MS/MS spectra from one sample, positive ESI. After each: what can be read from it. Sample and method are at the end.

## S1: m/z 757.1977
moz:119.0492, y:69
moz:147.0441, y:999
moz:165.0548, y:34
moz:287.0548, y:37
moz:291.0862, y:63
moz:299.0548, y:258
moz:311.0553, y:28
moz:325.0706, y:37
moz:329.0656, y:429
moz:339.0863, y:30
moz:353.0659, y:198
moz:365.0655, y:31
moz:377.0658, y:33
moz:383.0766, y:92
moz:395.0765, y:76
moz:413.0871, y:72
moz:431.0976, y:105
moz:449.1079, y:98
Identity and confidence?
Isoorientin 2''-[p-coumaroyl-(->6)-glucoside], O=C(C=Cc1ccc(O)cc1)OCC1OC(OC2C(c3c(O)cc4oc(-c5ccc(O)c(O)c5)cc(=O)c4c3O)OC(CO)C(O)C2O)C(O)C(O)C1O or a close isomer (C36H36O18, [M+H]+). Likely class: Flavonoids. (p = 0.99). Eluted at 2.4 min.
Structure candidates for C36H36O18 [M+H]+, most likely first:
- Isoorientin 2''-[p-coumaroyl-(->6)-glucoside], O=C(C=Cc1ccc(O)cc1)OCC1OC(OC2C(c3c(O)cc4oc(-c5ccc(O)c(O)c5)cc(=O)c4c3O)OC(CO)C(O)C2O)C(O)C(O)C1O (10%)
- O=C(C=Cc1ccc(O)cc1)OCC1OC(Oc2cc3oc(-c4ccc(O)c(O)c4)cc(=O)c3c(O)c2C2OC(CO)C(O)C(O)C2O)C(O)C(O)C1O (in silico) (7%)
- something else (83%)
Fragment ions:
- 119.0492 C8H7O+
- 147.0441 C9H7O2+
- 291.0862 C15H15O6+
- 299.0548 C16H11O6+
- 329.0656 C17H13O7+
- 353.0659 C19H13O7+
- 383.0766 C20H15O8+
- 395.0765 C21H15O8+
- 413.0871 C21H17O9+
- 431.0976 C21H19O10+
- 449.1079 C21H21O11+

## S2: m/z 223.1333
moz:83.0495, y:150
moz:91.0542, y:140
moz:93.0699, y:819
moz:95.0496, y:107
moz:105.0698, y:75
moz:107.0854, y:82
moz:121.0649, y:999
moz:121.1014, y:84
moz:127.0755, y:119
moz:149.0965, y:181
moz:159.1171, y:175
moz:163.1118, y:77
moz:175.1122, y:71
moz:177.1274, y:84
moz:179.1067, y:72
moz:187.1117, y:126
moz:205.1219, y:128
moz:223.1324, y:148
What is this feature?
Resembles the [M+H-H2O]+ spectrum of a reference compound (CC(=O)CCCCC(=O)CCCCC(=O)O, m/z 211.1329); the precursor differs by +C. That gives C13H19O3+. The link is tentative. Eluted at 1.5 min.
Fragment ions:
- 83.0495 C5H7O+
- 91.0542 C7H7+
- 93.0699 C7H9+
- 95.0496 C6H7O+
- 105.0698 C8H9+
- 107.0854 C8H11+
- 121.0649 C8H9O+
- 121.1014 C9H13+
- 127.0755 C7H11O2+ (C6H8O lost)
- 159.1171 C12H15+ (CH2O2 + H2O lost)
- 163.1118 C11H15O+ (C2H4O2 lost)
- 175.1122 C12H15O+ (CH4O2 lost)
- 177.1274 C12H17O+ (CH2O2 lost)
- 187.1117 C13H15O+ (2 H2O lost)
- 205.1219 C13H17O2+ (H2O lost)
- 223.1324 C13H19O3+ precursor

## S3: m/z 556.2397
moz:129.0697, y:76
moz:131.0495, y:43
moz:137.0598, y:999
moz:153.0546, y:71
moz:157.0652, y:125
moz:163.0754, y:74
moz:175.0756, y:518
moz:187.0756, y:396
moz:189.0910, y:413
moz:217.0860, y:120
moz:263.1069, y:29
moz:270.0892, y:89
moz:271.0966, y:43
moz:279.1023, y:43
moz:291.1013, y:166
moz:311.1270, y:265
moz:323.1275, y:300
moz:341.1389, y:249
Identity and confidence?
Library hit: COc1cc(C(O)C2COC(c3ccc(OC4OC(CO)C(O)C(O)C4O)c(OC)c3)C2CO)ccc1O; C26H34O12; [M+NH4]+. Regioisomers cannot be ruled out by MS2. Belongs to Lignan glycosides. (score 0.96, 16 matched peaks). Eluted at 1.7 min.
Fragment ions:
- 137.0598 C8H9O2+
- 153.0546 C8H9O3+
- 157.0652 C11H9O+
- 163.0754 C10H11O2+
- 175.0756 C11H11O2+
- 187.0756 C12H11O2+
- 189.0910 C12H13O2+
- 217.0860 C13H13O3+
- 271.0966 C16H15O4+
- 279.1023 C18H15O3+
- 291.1013 C19H15O3+

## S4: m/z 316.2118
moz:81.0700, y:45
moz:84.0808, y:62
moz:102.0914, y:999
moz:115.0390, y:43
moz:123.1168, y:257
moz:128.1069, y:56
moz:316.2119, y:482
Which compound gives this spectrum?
C16H30NO5+; most likely C16H29NO5 as [M+H]+. No structure assigned. Likely class: Fatty Acyls. (p = 0.91). Eluted at 1.7 min.
Structure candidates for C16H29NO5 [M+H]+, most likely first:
- COC(=O)CCC(=O)OCCN1C(C)(C)CC(O)CC1(C)C (11%)
- CC1(C)CC(OC(=O)CCCC(=O)O)CC(C)(C)N1CCO (in silico) (3%)
- COC(=O)CCC(=O)OC1CC(C)(C)N(CCO)C(C)(C)C1 (in silico) (3%)
- something else (83%)
Fragment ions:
- 81.0700 C6H9+
- 84.0808 C5H10N+
- 102.0914 C5H12NO+
- 115.0390 C5H7O3+
- 123.1168 C9H15+
- 128.1069 C7H14NO+
- 316.2119 C16H30NO5+ precursor

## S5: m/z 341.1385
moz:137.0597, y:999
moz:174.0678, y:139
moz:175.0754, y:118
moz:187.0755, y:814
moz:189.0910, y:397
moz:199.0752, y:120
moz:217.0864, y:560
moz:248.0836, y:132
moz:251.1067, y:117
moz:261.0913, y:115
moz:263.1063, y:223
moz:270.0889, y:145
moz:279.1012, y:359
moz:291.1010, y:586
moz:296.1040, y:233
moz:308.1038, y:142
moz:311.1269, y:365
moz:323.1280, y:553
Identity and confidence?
The ion is C20H21O5+. (p = 1.00). Eluted at 2.6 min.
Fragment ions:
- 137.0597 C8H9O2+
- 174.0678 C11H10O2+•
- 175.0754 C11H11O2+
- 187.0755 C12H11O2+
- 189.0910 C12H13O2+
- 199.0752 C13H11O2+
- 217.0864 C13H13O3+
- 248.0836 C17H12O2+•
- 251.1067 C17H15O2+ (C3H6O3 lost)
- 261.0913 C18H13O2+ (C2H8O3 lost)
- 263.1063 C18H15O2+ (C2H6O3 lost)
- 270.0889 C16H14O4+•
- 279.1012 C18H15O3+ (C2H6O2 lost)
- 291.1010 C19H15O3+ (CH6O2 lost)
- 296.1040 C18H16O4+•
- 308.1038 C19H16O4+•
- 311.1269 C19H19O4+ (CH2O lost)
- 323.1280 C20H19O4+ (H2O lost)

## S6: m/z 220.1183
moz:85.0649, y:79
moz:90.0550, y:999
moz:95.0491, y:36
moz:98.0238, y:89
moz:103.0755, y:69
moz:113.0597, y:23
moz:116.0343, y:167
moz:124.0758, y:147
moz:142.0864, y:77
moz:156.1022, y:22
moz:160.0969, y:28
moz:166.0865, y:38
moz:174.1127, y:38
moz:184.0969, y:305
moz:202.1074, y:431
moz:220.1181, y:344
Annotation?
Level 2: pantothenic acid | C9H17NO5 | [M+H]+ | CC(C)(CO)C(O)C(=O)NCCC(=O)O. Belongs to Organooxygen compounds. Eluted at 0.6 min.
Fragment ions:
- 85.0649 C5H9O+
- 90.0550 C3H8NO2+
- 95.0491 C6H7O+
- 98.0238 C4H4NO2+
- 103.0755 C5H11O2+ (*C(O)C(C)(C)CO)
- 113.0597 C6H9O2+
- 116.0343 C4H6NO3+ (*C(=O)NCCC(=O)O)
- 124.0758 C7H10NO+ (C2H8O4 lost)
- 142.0864 C7H12NO2+ (C2H6O3 lost)
- 156.1022 C8H14NO2+ (CH2O2 + H2O lost)
- 160.0969 C7H14NO3+ (*CNC(=O)C(O)C(C)(C)CO)
- 166.0865 C9H12NO2+ (3 H2O lost)
- 174.1127 C8H16NO3+ (CH2O2 lost)
- 184.0969 C9H14NO3+ (2 H2O lost)
- 202.1074 C9H16NO4+ (H2O lost)
- 220.1181 C9H18NO5+ precursor

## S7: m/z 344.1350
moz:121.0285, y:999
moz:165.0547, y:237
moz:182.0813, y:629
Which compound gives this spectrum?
C15H22NO8+; most likely C15H21NO8 as [M+H]+. No structure assigned. (p = 0.98). Eluted at 0.6 min.
Structure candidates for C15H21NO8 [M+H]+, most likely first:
- O=C(NCCO)c1ccccc1OC1OC(CO)C(O)C(O)C1O (in silico) (11%)
- something else (89%)
Fragment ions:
- 121.0285 C7H5O2+
- 165.0547 C9H9O3+
- 182.0813 C9H12NO3+

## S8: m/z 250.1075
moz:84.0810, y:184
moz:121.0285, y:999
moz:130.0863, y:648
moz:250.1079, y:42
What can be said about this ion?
C13H16NO4+; most likely C13H15NO4 as [M+H]+. No structure assigned. (p = 0.98). Eluted at 2.6 min.
Structure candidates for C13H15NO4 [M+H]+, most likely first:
- 1-(4-hydroxybenzoyl)piperidine-2-carboxylic acid, O=C(O)C1CCCCN1C(=O)c1ccc(O)cc1 (12%)
- 1-(4-hydroxybenzoyl)-2-methylpyrrolidine-2-carboxylic acid, CC1(C(=O)O)CCCN1C(=O)c1ccc(O)cc1 (5%)
- something else (83%)
Fragment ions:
- 84.0810 C5H10N+
- 121.0285 C7H5O2+
- 130.0863 C6H12NO2+
- 250.1079 C13H16NO4+ precursor

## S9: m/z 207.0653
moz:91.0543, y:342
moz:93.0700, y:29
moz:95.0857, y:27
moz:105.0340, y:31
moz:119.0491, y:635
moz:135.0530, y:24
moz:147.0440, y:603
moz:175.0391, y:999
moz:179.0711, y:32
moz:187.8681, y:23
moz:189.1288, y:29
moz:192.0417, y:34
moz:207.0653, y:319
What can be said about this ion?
The ion is C11H11O4+. Likely class: Cinnamic acids and derivatives. (p = 1.00). Eluted at 2.4 min.
Fragment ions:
- 91.0543 C7H7+
- 119.0491 C8H7O+ (C3H4O3 lost)
- 147.0440 C9H7O2+ (C2H4O2 lost)
- 175.0391 C10H7O3+ (CH4O lost)
- 207.0653 C11H11O4+ precursor

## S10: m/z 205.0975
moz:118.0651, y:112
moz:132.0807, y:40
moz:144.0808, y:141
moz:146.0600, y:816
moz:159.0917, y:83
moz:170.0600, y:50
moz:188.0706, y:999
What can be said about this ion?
C11H12N2O2, seen as [M+H]+. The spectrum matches Tryptophan, NC(Cc1c[nH]c2ccccc12)C(=O)O (MSI level 2). Alternative with the same formula: O=C(O)CNCc1c[nH]c2ccccc12. Belongs to Organoheterocyclic compounds > Indoles and derivatives. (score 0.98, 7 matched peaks). Eluted at 1.2 min.
Fragment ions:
- 118.0651 C8H8N+ (C3H5NO2 lost)
- 132.0807 C9H10N+ (C2H3NO2 lost)
- 144.0808 C10H10N+ (CH3NO2 lost)
- 146.0600 C9H8NO+ (C2H5NO lost)
- 159.0917 C10H11N2+ (CH2O2 lost)
- 170.0600 C11H8NO+ (H2O + NH3 lost)
- 188.0706 C11H10NO2+ (NH3 lost)

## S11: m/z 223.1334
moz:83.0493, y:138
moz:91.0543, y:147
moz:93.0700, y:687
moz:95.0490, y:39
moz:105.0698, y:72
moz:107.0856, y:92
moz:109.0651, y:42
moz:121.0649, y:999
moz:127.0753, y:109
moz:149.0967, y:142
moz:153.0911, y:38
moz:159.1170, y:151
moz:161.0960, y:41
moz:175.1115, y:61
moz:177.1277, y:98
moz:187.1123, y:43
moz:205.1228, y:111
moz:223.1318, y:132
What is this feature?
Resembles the [M+H-H2O]+ spectrum of a known compound (CC(=O)CCCCC(=O)CCCCC(=O)O, m/z 211.1329); the precursor differs by +C. Ion formula C13H19O3+. The link is tentative. Eluted at 1.4 min.
Fragment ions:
- 83.0493 C5H7O+
- 91.0543 C7H7+
- 93.0700 C7H9+
- 95.0490 C6H7O+
- 105.0698 C8H9+
- 107.0856 C8H11+
- 109.0651 C7H9O+
- 121.0649 C8H9O+
- 127.0753 C7H11O2+ (C6H8O lost)
- 153.0911 C9H13O2+ (C4H6O lost)
- 159.1170 C12H15+ (CH2O2 + H2O lost)
- 175.1115 C12H15O+ (CH4O2 lost)
- 177.1277 C12H17O+ (CH2O2 lost)
- 187.1123 C13H15O+ (2 H2O lost)
- 205.1228 C13H17O2+ (H2O lost)
- 223.1318 C13H19O3+ precursor

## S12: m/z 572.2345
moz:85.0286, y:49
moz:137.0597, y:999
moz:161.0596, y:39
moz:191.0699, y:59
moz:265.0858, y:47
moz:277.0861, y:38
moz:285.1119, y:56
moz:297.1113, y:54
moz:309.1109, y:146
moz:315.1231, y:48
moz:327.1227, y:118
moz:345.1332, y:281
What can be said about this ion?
C26H38NO13+; most likely C26H34O13 as [M+NH4]+. No structure assigned. (p = 1.00). Eluted at 1.7 min.
Structure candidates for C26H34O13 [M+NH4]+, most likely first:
- COc1cc(C2OCC(O)(Cc3ccc(OC4OC(CO)C(O)C(O)C4O)c(OC)c3)C2(O)CO)ccc1O (6%)
- COc1cc(CC2(O)COC(c3ccc(OC4OC(CO)C(O)C(O)C4O)c(OC)c3)C2(O)CO)ccc1O (4%)
- something else (90%)
Fragment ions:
- 85.0286 C4H5O2+
- 137.0597 C8H9O2+
- 191.0699 C11H11O3+
- 265.0858 C17H13O3+
- 285.1119 C17H17O4+
- 297.1113 C18H17O4+
- 315.1231 C18H19O5+
- 345.1332 C19H21O6+

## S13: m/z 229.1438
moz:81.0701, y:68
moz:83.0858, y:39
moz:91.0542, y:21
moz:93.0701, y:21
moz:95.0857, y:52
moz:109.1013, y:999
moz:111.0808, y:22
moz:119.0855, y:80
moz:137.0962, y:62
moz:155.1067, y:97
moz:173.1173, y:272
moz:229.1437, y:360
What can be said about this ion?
C12H21O4+; most likely C12H20O4 as [M+H]+. No structure assigned. (p = 0.92). Eluted at 2.6 min.
Fragment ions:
- 81.0701 C6H9+
- 95.0857 C7H11+
- 109.1013 C8H13+
- 119.0855 C9H11+
- 137.0962 C9H13O+ (C3H8O3 lost)
- 155.1067 C9H15O2+ (C3H6O2 lost)
- 173.1173 C9H17O3+ (C3H4O lost)
- 229.1437 C12H21O4+ precursor

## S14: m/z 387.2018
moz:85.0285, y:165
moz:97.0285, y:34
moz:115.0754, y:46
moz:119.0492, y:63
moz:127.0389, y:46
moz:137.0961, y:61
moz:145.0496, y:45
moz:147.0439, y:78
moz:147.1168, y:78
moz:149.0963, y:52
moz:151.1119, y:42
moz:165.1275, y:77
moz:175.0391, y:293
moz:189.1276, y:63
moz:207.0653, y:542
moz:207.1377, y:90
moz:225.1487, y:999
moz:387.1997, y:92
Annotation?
C19H31O8+; most likely C19H30O8 as [M+H]+. No structure assigned. (p = 0.98). Eluted at 2.1 min.
Structure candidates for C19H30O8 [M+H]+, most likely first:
- CC1=CC(=O)CC(C)(C)C1=CC(O)C(C)OC1OC(CO)C(O)C(O)C1O (10%)
- something else (90%)
Fragment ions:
- 85.0285 C4H5O2+
- 115.0754 C6H11O2+
- 119.0492 C8H7O+
- 127.0389 C6H7O3+
- 137.0961 C9H13O+
- 145.0496 C6H9O4+
- 147.0439 C9H7O2+
- 147.1168 C11H15+
- 149.0963 C10H13O+
- 151.1119 C10H15O+
- 165.1275 C11H17O+
- 175.0391 C10H7O3+
- 189.1276 C13H17O+
- 207.0653 C11H11O4+
- 207.1377 C13H19O2+
- 225.1487 C13H21O3+
- 387.1997 C19H31O8+ precursor

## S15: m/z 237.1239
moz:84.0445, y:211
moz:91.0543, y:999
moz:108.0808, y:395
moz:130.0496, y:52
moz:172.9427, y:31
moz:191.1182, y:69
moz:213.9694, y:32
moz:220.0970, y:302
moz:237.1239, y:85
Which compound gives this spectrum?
C12H17N2O3+; most likely C12H16N2O3 as [M+H]+. No structure assigned. Likely class: Carboxylic acids and derivatives. (p = 0.99). Eluted at 1.2 min.
Structure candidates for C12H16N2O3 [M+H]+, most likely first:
- 2-amino-5-(benzylamino)-5-oxopentanoic acid, NC(CCC(=O)NCc1ccccc1)C(=O)O (in silico) (22%)
- something else (78%)
Fragment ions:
- 84.0445 C4H6NO+
- 91.0543 C7H7+
- 108.0808 C7H10N+
- 130.0496 C5H8NO3+
- 191.1182 C11H15N2O+ (CH2O2 lost)
- 220.0970 C12H14NO3+ (NH3 lost)
- 237.1239 C12H17N2O3+ precursor

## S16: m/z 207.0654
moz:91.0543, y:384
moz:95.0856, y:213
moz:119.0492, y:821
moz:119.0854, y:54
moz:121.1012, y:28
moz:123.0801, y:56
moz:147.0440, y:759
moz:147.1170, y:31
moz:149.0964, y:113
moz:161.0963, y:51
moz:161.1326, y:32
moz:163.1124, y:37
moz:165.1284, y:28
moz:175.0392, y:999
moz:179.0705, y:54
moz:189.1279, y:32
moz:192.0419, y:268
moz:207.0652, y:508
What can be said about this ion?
[M+H-H2O]+, C11H12O5, COc1cc(C=CC(=O)O)cc(OC)c1O, Sinapic acid [level 2]. Compound class: Cinnamic acids and derivatives. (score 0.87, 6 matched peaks). Eluted at 2.0 min.
Fragment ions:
- 91.0543 C7H7+ benzyl/tropylium
- 119.0492 C8H7O+ (C3H4O3 lost)
- 147.0440 C9H7O2+ coumaroyl acylium
- 175.0392 C10H7O3+ (CH4O lost)
- 179.0705 C10H11O3+ (CO lost)
- 192.0419 C10H8O4+•
- 207.0652 C11H11O4+ precursor

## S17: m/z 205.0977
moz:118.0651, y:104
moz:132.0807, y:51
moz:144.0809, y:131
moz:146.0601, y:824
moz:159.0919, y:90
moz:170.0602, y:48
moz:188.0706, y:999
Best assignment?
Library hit: Tryptophan; C11H12N2O2; [M+H]+; NC(Cc1c[nH]c2ccccc12)C(=O)O. Ambiguous: O=C(O)CNCc1c[nH]c2ccccc12 fits too. (Organoheterocyclic compounds / Indoles and derivatives). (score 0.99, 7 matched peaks). Eluted at 1.0 min.
Fragment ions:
- 118.0651 C8H8N+ (C3H5NO2 lost)
- 132.0807 C9H10N+ (C2H3NO2 lost)
- 144.0809 C10H10N+ (CH3NO2 lost)
- 146.0601 C9H8NO+ (C2H5NO lost)
- 159.0919 C10H11N2+ (CH2O2 lost)
- 170.0602 C11H8NO+ (H2O + NH3 lost)
- 188.0706 C11H10NO2+ (NH3 lost)

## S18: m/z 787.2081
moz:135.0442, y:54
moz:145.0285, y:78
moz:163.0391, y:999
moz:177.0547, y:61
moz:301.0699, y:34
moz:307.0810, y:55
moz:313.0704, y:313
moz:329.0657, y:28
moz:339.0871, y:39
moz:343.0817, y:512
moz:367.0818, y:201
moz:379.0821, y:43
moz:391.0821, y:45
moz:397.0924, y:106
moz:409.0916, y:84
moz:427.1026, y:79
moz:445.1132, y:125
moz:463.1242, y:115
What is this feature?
C37H39O19+; most likely C37H38O19 as [M+H]+. No structure assigned. Likely class: Flavonoids. (p = 0.99). Eluted at 2.5 min.
Structure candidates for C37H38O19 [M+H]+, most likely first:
- COc1cc(-c2cc(=O)c3c(O)c(C4OC(CO)C(O)C(O)C4OC4OC(COC(=O)C=Cc5ccc(O)c(O)c5)C(O)C(O)C4O)c(O)cc3o2)ccc1O (in silico) (9%)
- COc1cc2oc(-c3ccc(O)c(O)c3)cc(=O)c2c(O)c1C1OC(CO)C(O)C(O)C1OC1OC(COC(=O)C=Cc2ccc(O)c(O)c2)C(O)C(O)C1O (in silico) (6%)
- something else (85%)
Fragment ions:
- 135.0442 C8H7O2+
- 145.0285 C9H5O2+
- 163.0391 C9H7O3+
- 177.0547 C10H9O3+
- 307.0810 C15H15O7+
- 313.0704 C17H13O6+
- 343.0817 C18H15O7+
- 367.0818 C20H15O7+
- 379.0821 C21H15O7+
- 391.0821 C22H15O7+
- 397.0924 C21H17O8+
- 409.0916 C22H17O8+
- 427.1026 C22H19O9+
- 445.1132 C22H21O10+
- 463.1242 C22H23O11+

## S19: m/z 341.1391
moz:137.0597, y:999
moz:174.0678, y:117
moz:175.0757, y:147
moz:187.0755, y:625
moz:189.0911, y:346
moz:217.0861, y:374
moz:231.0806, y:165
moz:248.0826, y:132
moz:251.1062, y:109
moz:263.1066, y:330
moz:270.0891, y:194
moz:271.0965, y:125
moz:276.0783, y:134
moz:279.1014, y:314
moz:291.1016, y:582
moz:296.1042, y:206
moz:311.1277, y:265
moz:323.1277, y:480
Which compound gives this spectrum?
The ion is C20H21O5+. (p = 1.00). Eluted at 1.9 min.
Fragment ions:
- 137.0597 C8H9O2+
- 174.0678 C11H10O2+•
- 175.0757 C11H11O2+
- 187.0755 C12H11O2+
- 189.0911 C12H13O2+
- 217.0861 C13H13O3+
- 231.0806 C17H11O+
- 248.0826 C17H12O2+•
- 251.1062 C17H15O2+ (C3H6O3 lost)
- 263.1066 C18H15O2+ (C2H6O3 lost)
- 270.0891 C16H14O4+•
- 271.0965 C16H15O4+ (C4H6O lost)
- 276.0783 C18H12O3+•
- 279.1014 C18H15O3+ (C2H6O2 lost)
- 291.1016 C19H15O3+ (CH6O2 lost)
- 296.1042 C18H16O4+•
- 311.1277 C19H19O4+ (CH2O lost)
- 323.1277 C20H19O4+ (H2O lost)

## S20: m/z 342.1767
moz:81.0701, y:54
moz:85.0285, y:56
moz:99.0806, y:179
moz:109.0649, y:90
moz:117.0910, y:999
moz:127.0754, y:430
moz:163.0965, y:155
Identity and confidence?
C13H28NO9+; most likely C13H24O9 as [M+NH4]+. No structure assigned. Likely class: Fatty Acyls. (p = 0.99). Eluted at 1.7 min.
Fragment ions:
- 81.0701 C6H9+
- 85.0285 C4H5O2+
- 99.0806 C6H11O+
- 109.0649 C7H9O+
- 117.0910 C6H13O2+
- 127.0754 C7H11O2+
- 163.0965 C7H15O4+

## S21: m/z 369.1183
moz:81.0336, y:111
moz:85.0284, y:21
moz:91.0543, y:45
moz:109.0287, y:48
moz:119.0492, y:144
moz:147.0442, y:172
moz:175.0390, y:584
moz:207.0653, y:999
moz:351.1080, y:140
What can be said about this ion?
The ion is C17H21O9+. Likely class: Cinnamic acids and derivatives. (p = 1.00). Eluted at 2.3 min.
Fragment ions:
- 81.0336 C5H5O+
- 91.0543 C7H7+
- 109.0287 C6H5O2+
- 119.0492 C8H7O+
- 147.0442 C9H7O2+
- 175.0390 C10H7O3+
- 207.0653 C11H11O4+
- 351.1080 C17H19O8+ (H2O lost)

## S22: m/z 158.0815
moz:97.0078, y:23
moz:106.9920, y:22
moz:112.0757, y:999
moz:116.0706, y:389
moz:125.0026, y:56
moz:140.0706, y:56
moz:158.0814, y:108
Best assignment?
Best structure, with high confidence: N-acetylproline, CC(=O)N1CCCC1C(=O)O (C7H11NO3, [M+H]+). Likely class: Carboxylic acids and derivatives. (p = 0.92). Eluted at 0.6 min.
Structure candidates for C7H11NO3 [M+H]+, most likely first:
- N-acetylproline, CC(=O)N1CCCC1C(=O)O (92%)
- something else (8%)
Fragment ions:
- 112.0757 C6H10NO+ (CH2O2 lost)
- 116.0706 C5H10NO2+ (C2H2O lost)
- 140.0706 C7H10NO2+ (H2O lost)
- 158.0814 C7H12NO3+ precursor

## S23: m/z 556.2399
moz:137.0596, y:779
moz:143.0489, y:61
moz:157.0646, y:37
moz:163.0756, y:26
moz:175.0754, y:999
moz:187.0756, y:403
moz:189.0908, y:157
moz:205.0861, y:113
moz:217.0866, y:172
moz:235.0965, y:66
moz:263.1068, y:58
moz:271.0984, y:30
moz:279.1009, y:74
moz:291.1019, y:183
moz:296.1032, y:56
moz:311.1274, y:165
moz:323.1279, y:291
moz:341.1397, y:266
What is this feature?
C26H34O12, [M+NH4]+, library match (level 2). SMILES COc1cc(C(O)C2COC(c3ccc(OC4OC(CO)C(O)C(O)C4O)c(OC)c3)C2CO)ccc1O No standard was run, so an isomer is possible. Belongs to Lignans, neolignans and related compounds / Lignan glycosides. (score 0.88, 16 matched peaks). Eluted at 1.9 min.
Fragment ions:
- 137.0596 C8H9O2+
- 157.0646 C11H9O+
- 163.0756 C10H11O2+
- 175.0754 C11H11O2+
- 187.0756 C12H11O2+
- 189.0908 C12H13O2+
- 205.0861 C12H13O3+
- 217.0866 C13H13O3+
- 279.1009 C18H15O3+
- 291.1019 C19H15O3+

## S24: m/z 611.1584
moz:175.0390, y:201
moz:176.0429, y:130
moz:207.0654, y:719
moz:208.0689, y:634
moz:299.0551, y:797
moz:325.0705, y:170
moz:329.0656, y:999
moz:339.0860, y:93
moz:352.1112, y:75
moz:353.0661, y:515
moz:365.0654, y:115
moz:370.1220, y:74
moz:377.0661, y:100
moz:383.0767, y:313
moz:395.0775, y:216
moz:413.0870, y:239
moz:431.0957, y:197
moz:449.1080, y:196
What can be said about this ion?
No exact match. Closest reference: Anomaloflavone, COc1ccc(-c2cc(=O)c3c(O)c(C4OC(CO)C(O)C(OC5OC(CO)C(O)C(O)C5O)C4O)c(O)cc3o2)cc1 ([M+H]+ 609.1814), shifted by +1.9793 (+O -CH2). So [M+H]+ of C27H30O16. The link is tentative. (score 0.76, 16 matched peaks). Eluted at 2.2 min.
Fragment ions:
- 299.0551 C16H11O6+
- 325.0705 C18H13O6+
- 329.0656 C17H13O7+
- 339.0860 C19H15O6+
- 353.0661 C19H13O7+
- 383.0767 C20H15O8+
- 413.0870 C21H17O9+
- 449.1080 C21H21O11+

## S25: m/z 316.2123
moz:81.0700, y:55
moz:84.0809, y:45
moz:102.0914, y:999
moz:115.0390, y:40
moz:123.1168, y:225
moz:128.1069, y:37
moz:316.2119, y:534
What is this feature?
C16H30NO5+; most likely C16H29NO5 as [M+H]+. No structure assigned. Likely class: Fatty Acyls. (p = 0.91). Eluted at 1.8 min.
Structure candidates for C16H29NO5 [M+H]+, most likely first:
- COC(=O)CCC(=O)OCCN1C(C)(C)CC(O)CC1(C)C (11%)
- CC1(C)CC(OC(=O)CCCC(=O)O)CC(C)(C)N1CCO (in silico) (3%)
- COC(=O)CCC(=O)OC1CC(C)(C)N(CCO)C(C)(C)C1 (in silico) (3%)
- something else (83%)
Fragment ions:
- 81.0700 C6H9+
- 84.0809 C5H10N+
- 102.0914 C5H12NO+
- 115.0390 C5H7O3+
- 123.1168 C9H15+
- 316.2119 C16H30NO5+ precursor

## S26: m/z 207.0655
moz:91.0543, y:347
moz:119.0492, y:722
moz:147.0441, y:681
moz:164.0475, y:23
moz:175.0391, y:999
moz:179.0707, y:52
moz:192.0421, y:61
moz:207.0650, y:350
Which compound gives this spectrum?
The ion is C11H11O4+. Likely class: Cinnamic acids and derivatives. (p = 1.00). Eluted at 2.1 min.
Fragment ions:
- 91.0543 C7H7+
- 119.0492 C8H7O+ (C3H4O3 lost)
- 147.0441 C9H7O2+ (C2H4O2 lost)
- 175.0391 C10H7O3+ (CH4O lost)
- 179.0707 C10H11O3+ (CO lost)
- 207.0650 C11H11O4+ precursor

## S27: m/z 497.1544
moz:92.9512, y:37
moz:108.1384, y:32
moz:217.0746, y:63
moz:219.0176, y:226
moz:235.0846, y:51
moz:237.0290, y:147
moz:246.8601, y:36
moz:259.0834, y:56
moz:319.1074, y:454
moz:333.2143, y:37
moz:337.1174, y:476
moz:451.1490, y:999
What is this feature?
Unknown. Eluted at 2.0 min.

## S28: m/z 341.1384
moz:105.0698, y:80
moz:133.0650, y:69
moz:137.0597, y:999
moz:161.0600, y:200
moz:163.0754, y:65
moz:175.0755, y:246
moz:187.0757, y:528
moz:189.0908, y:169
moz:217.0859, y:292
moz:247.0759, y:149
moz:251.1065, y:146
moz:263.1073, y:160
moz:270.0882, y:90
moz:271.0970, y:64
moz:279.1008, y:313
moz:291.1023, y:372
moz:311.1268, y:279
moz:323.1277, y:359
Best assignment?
The ion is C20H21O5+. (p = 1.00). Eluted at 2.1 min.
Fragment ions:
- 105.0698 C8H9+
- 133.0650 C9H9O+
- 137.0597 C8H9O2+
- 161.0600 C10H9O2+
- 163.0754 C10H11O2+
- 175.0755 C11H11O2+
- 187.0757 C12H11O2+
- 189.0908 C12H13O2+
- 217.0859 C13H13O3+
- 247.0759 C17H11O2+ (C3H10O3 lost)
- 251.1065 C17H15O2+ (C3H6O3 lost)
- 263.1073 C18H15O2+ (C2H6O3 lost)
- 271.0970 C16H15O4+ (C4H6O lost)
- 279.1008 C18H15O3+ (C2H6O2 lost)
- 291.1023 C19H15O3+ (CH6O2 lost)
- 311.1268 C19H19O4+ (CH2O lost)
- 323.1277 C20H19O4+ (H2O lost)

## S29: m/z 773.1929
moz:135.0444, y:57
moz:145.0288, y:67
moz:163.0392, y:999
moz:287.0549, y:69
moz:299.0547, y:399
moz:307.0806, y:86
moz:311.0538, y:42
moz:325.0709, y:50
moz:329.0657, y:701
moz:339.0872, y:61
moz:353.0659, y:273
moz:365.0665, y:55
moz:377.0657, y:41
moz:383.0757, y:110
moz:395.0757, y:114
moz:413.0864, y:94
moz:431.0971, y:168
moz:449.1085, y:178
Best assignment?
C36H37O19+; most likely C36H36O19 as [M+H]+. No structure assigned. Likely class: Flavonoids. (p = 1.00). Eluted at 2.4 min.
Structure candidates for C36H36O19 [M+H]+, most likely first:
- O=C(C=Cc1ccc(O)c(O)c1)OCC1OC(OC2C(c3c(O)cc4oc(-c5ccc(O)c(O)c5)cc(=O)c4c3O)OC(CO)C(O)C2O)C(O)C(O)C1O (in silico) (14%)
- O=C(C=Cc1ccc(O)c(O)c1)OCC1OC(Oc2cc3oc(-c4ccc(O)c(O)c4)cc(=O)c3c(O)c2C2OC(CO)C(O)C(O)C2O)C(O)C(O)C1O (in silico) (6%)
- something else (80%)
Fragment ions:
- 135.0444 C8H7O2+
- 145.0288 C9H5O2+
- 163.0392 C9H7O3+
- 287.0549 C15H11O6+
- 299.0547 C16H11O6+
- 307.0806 C15H15O7+
- 325.0709 C18H13O6+
- 329.0657 C17H13O7+
- 339.0872 C19H15O6+
- 353.0659 C19H13O7+
- 365.0665 C20H13O7+
- 377.0657 C21H13O7+
- 383.0757 C20H15O8+
- 395.0757 C21H15O8+
- 413.0864 C21H17O9+
- 431.0971 C21H19O10+
- 449.1085 C21H21O11+

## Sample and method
Source: Cucumis melo
Instrument: Q Exactive
Sample: material: leaf 2; treatment: Bacillus FZB42
Title: bacterized plants
